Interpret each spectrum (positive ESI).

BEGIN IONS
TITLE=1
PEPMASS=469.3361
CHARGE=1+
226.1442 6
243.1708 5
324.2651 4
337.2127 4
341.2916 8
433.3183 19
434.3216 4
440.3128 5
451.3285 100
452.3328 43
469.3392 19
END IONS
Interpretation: Fragments: 451.3285 C24H43N4O4+, 433.3183 C24H41N4O3+. Ion C24H45N4O5+, likely [M+H]+ of C24H44N4O5; structure open. It comes off at 31.4 min.

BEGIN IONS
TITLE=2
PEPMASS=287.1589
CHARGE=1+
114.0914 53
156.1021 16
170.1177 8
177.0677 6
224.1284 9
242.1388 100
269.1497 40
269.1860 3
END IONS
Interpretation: Ion formula probably C13H23N2O5+. It comes off at 30.7 min.

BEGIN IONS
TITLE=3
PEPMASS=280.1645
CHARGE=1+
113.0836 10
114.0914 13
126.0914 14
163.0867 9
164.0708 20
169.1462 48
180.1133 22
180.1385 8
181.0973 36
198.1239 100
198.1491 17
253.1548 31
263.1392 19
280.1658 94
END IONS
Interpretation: Peaks explained: 253.1548 C13H21N2O3+, 198.1239 C9H16N3O2+, 181.0973 C9H13N2O2+, 180.1133 C9H14N3O+. The ion is C14H22N3O3+. It comes off at 31.5 min.

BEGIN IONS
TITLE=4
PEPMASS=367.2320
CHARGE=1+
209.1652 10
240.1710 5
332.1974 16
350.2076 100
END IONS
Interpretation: Assigned ions: 350.2076 C18H28N3O4+, 332.1974 C18H26N3O3+, 240.1710 C12H22N3O2+, 209.1652 C12H21N2O+. The ion is C18H31N4O4+. It comes off at 26.0 min.

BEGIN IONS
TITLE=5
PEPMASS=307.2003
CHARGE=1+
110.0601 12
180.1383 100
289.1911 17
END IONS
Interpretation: Fragments: 289.1911 C17H25N2O2+, 180.1383 C11H18NO+, 110.0601 C6H8NO+. The ion is C17H27N2O3+. It comes off at 29.2 min.

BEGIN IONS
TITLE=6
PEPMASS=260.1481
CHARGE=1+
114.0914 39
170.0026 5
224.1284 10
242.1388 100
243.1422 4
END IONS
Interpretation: Fragment formulas: 242.1388 C12H20NO4+, 224.1284 C12H18NO3+, 114.0914 C6H12NO+. Ion C12H22NO5+, likely [M+H]+ of C12H21NO5; structure open. It comes off at 28.8 min.

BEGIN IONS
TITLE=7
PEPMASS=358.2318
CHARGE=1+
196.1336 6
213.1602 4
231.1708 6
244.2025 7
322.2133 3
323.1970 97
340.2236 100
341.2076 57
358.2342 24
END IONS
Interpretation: Main product ions: 340.2236 C17H30N3O4+, 323.1970 C17H27N2O4+. Ion C17H32N3O5+, likely [M+H]+ of C17H31N3O5; structure open. It comes off at 28.5 min.

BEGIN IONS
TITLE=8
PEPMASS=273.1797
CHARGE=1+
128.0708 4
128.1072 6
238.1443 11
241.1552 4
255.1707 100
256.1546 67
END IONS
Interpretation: Fragment formulas: 256.1546 C13H22NO4+, 255.1707 C13H23N2O3+, 238.1443 C13H20NO3+, 128.1072 C7H14NO+. Ion C13H25N2O4+, likely [M+H]+ of C13H24N2O4; structure open. It comes off at 29.8 min.

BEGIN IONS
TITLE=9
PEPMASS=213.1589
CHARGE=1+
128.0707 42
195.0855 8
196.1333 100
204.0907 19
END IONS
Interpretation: Fragments: 196.1333 C11H18NO2+, 128.0707 C6H10NO2+. The ion is C11H21N2O2+. It comes off at 27.8 min.

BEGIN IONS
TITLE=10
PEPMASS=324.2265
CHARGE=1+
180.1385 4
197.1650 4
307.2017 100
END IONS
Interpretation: The ion is C17H30N3O3+. It comes off at 29.6 min.

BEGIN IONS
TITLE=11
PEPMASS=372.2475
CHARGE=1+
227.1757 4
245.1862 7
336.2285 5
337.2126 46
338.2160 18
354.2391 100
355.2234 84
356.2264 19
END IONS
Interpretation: Assigned ions: 355.2234 C18H31N2O5+, 354.2391 C18H32N3O4+, 337.2126 C18H29N2O4+, 245.1862 C12H25N2O3+. Ion C18H34N3O5+, likely [M+H]+ of C18H33N3O5; structure open. It comes off at 32.4 min.

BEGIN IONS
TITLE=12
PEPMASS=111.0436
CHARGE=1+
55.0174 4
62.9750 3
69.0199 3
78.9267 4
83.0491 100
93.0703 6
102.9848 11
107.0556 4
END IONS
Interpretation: The ion is C6H7O2+. It comes off at 27.9 min.
Structure candidates for C6H6O2 [M+H]+, most likely first: 0.19 5-Methylfurfural, Cc1ccc(C=O)o1 | 0.08 Resorcinol, Oc1cccc(O)c1 | 0.07 Hydroquinone, Oc1ccc(O)cc1 | 0.66 something else

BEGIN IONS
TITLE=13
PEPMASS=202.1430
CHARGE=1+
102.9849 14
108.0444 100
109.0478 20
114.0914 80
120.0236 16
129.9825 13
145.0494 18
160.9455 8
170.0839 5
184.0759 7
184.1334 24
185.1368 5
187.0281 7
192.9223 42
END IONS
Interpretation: Fragments: 184.1334 C10H18NO2+, 114.0914 C6H12NO+, 108.0444 C6H6NO+. The ion is C10H20NO3+. It comes off at 31.5 min.

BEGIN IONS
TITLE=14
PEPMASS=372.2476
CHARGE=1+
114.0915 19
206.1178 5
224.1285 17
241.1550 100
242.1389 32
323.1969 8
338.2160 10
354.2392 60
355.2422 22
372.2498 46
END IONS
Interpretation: Fragment formulas: 354.2392 C18H32N3O4+, 242.1389 C12H20NO4+, 241.1550 C12H21N2O3+. Ion C18H34N3O5+, likely [M+H]+ of C18H33N3O5; structure open. It comes off at 31.7 min.

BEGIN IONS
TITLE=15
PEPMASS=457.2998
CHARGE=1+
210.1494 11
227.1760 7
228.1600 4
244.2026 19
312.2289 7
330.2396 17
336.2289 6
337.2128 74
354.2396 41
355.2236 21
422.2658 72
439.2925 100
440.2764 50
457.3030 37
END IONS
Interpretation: Main product ions: 439.2925 C22H39N4O5+, 337.2128 C18H29N2O4+. Ion C22H41N4O6+, likely [M+H]+ of C22H40N4O6; structure open. It comes off at 32.4 min.

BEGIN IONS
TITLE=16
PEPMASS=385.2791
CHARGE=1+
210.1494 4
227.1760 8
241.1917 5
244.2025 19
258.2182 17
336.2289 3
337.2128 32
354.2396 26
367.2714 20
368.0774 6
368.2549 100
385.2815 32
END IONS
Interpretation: Main product ions: 368.2549 C19H34N3O4+, 367.2714 C19H35N4O3+, 354.2396 C18H32N3O4+, 244.2025 C12H26N3O2+. Ion C19H37N4O4+, likely [M+H]+ of C19H36N4O4; structure open. Likely class: Carboxylic acids and derivatives. It comes off at 29.2 min.

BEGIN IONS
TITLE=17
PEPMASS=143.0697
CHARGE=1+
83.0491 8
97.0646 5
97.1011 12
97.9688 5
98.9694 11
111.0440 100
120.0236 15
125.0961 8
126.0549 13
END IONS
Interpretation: Main product ions: 111.0440 C6H7O2+, 97.0646 C6H9O+, 83.0491 C5H7O+. Ion C7H11O3+, likely [M+H]+ of C7H10O3; structure open. It comes off at 28.0 min.
Structure candidates for C7H10O3 [M+H]+, most likely first: 0.07 2-methoxy-3,4-dimethyl-2H-furan-5-one, COC1OC(=O)C(C)=C1C | 0.05 5-methoxy-4,5-dimethylfuran-2-one, COC1(C)OC(=O)C=C1C | 0.04 mesifurane, COC1=C(C)OC(C)C1=O | 0.03 methyl 2-methyl-4-oxopent-2-enoate, COC(=O)C(C)=CC(C)=O | 0.81 something else

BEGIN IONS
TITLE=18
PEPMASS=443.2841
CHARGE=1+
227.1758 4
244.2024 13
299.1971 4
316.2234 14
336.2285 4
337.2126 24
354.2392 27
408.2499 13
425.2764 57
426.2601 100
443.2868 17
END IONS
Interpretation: Ion C21H39N4O6+, likely [M+H]+ of C21H38N4O6; structure open. Likely class: Carboxylic acids and derivatives. It comes off at 30.3 min.

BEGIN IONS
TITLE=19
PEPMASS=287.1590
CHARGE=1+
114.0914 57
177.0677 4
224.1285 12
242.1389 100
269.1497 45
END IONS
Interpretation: Ion formula probably C13H23N2O5+. It comes off at 30.2 min.

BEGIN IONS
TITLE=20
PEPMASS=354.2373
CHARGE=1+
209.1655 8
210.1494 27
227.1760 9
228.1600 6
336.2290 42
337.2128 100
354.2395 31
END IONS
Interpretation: Fragments: 337.2128 C18H29N2O4+, 336.2290 C18H30N3O3+, 210.1494 C12H20NO2+. The ion is C18H32N3O4+. It comes off at 25.2 min.

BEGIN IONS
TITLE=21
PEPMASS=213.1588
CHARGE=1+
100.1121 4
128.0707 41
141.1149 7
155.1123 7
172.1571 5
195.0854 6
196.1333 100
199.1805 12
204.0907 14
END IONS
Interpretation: Main product ions: 196.1333 C11H18NO2+, 128.0707 C6H10NO2+. The ion is C11H21N2O2+. It comes off at 28.3 min.

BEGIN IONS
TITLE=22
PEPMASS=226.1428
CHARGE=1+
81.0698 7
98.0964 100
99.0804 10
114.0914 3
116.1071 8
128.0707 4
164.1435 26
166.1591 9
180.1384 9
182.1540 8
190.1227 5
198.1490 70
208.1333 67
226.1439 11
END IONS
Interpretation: Assigned ions: 198.1490 C11H20NO2+, 98.0964 C6H12N+. The ion is C12H20NO3+. It comes off at 27.0 min.

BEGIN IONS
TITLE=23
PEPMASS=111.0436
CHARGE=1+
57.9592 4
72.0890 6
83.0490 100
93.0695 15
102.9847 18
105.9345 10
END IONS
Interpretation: The ion is C6H7O2+. It comes off at 29.6 min.
Structure candidates for C6H6O2 [M+H]+, most likely first: 0.19 5-Methylfurfural, Cc1ccc(C=O)o1 | 0.08 Resorcinol, Oc1cccc(O)c1 | 0.07 Hydroquinone, Oc1ccc(O)cc1 | 0.66 something else

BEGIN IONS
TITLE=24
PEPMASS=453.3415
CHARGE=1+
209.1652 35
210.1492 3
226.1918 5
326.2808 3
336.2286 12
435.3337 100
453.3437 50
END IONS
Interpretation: Peaks explained: 435.3337 C24H43N4O3+, 336.2286 C18H30N3O3+, 209.1652 C12H21N2O+. The ion is C24H45N4O4+. Likely class: Lactams. It comes off at 29.1 min.

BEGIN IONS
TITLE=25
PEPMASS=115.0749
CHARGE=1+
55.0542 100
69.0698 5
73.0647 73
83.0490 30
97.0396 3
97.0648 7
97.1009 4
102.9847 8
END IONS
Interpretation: Fragment formulas: 73.0647 C4H9O+, 55.0542 C4H7+. The ion is C6H11O2+. It comes off at 28.1 min.

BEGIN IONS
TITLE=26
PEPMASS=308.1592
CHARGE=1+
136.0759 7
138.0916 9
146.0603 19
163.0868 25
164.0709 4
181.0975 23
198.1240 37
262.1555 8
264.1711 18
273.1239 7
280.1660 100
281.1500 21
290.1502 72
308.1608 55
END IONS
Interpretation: Assigned ions: 290.1502 C15H20N3O3+, 280.1660 C14H22N3O3+, 198.1240 C9H16N3O2+, 163.0868 C9H11N2O+. The ion is C15H22N3O4+. It comes off at 31.5 min.

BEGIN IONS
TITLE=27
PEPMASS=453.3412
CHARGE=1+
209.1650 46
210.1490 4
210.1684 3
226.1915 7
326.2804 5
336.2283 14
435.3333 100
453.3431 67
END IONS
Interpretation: Assigned ions: 435.3333 C24H43N4O3+, 209.1650 C12H21N2O+. The ion is C24H45N4O4+. Likely class: Lactams. It comes off at 28.4 min.

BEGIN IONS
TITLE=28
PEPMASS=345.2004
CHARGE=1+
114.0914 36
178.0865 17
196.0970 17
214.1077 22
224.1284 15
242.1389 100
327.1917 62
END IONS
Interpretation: Assigned ions: 327.1917 C16H27N2O5+, 242.1389 C12H20NO4+, 214.1077 C10H16NO4+, 114.0914 C6H12NO+. Ion C16H29N2O6+, likely [M+H]+ of C16H28N2O6; structure open. Likely class: Carboxylic acids and derivatives. It comes off at 29.9 min.

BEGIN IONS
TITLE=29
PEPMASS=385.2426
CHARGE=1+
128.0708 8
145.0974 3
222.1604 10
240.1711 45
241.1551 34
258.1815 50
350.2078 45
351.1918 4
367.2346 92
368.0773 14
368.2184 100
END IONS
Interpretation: Peaks explained: 368.2184 C18H30N3O5+, 367.2346 C18H31N4O4+, 350.2078 C18H28N3O4+, 258.1815 C12H24N3O3+, 241.1551 C12H21N2O3+, 240.1711 C12H22N3O2+. Ion C18H33N4O5+, likely [M+H]+ of C18H32N4O5; structure open. It comes off at 25.2 min.

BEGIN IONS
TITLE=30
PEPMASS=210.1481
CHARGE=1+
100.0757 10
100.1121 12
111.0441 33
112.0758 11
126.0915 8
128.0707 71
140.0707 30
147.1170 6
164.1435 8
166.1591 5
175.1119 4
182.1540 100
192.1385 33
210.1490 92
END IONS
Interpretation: Fragment formulas: 192.1385 C12H18NO+, 182.1540 C11H20NO+, 140.0707 C7H10NO2+, 128.0707 C6H10NO2+, 111.0441 C6H7O2+, 100.1121 C6H14N+. The ion is C12H20NO2+. It comes off at 32.5 min.

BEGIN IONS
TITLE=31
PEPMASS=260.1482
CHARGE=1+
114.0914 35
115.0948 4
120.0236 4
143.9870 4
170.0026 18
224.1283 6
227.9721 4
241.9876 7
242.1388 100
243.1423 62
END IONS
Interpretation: Fragment formulas: 242.1388 C12H20NO4+, 224.1283 C12H18NO3+, 114.0914 C6H12NO+. Ion C12H22NO5+, likely [M+H]+ of C12H21NO5; structure open. It comes off at 31.2 min.

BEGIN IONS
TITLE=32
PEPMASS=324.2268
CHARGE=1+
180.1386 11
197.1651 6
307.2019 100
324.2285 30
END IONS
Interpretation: Fragments: 307.2019 C17H27N2O3+, 197.1651 C11H21N2O+, 180.1386 C11H18NO+. The ion is C17H30N3O3+. It comes off at 29.1 min.

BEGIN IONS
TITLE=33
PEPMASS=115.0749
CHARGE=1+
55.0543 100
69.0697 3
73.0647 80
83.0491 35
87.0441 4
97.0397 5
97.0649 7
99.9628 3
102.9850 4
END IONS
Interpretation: Assigned ions: 97.0649 C6H9O+, 87.0441 C4H7O2+, 83.0491 C5H7O+, 73.0647 C4H9O+, 55.0543 C4H7+. The ion is C6H11O2+. It comes off at 28.6 min.

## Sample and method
Source given for the study: environmental samples
Instrument: LTQ Orbitrap Velos Pro
Preparation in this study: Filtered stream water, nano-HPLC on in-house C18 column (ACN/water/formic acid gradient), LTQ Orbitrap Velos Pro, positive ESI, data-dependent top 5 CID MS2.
Microcosm type: abiotic
Treatment: DBNPA biocide
Setting: Alex Branch stream
Time: day 0
Health: hydraulic fracturing impacted
Material: stream water
Study: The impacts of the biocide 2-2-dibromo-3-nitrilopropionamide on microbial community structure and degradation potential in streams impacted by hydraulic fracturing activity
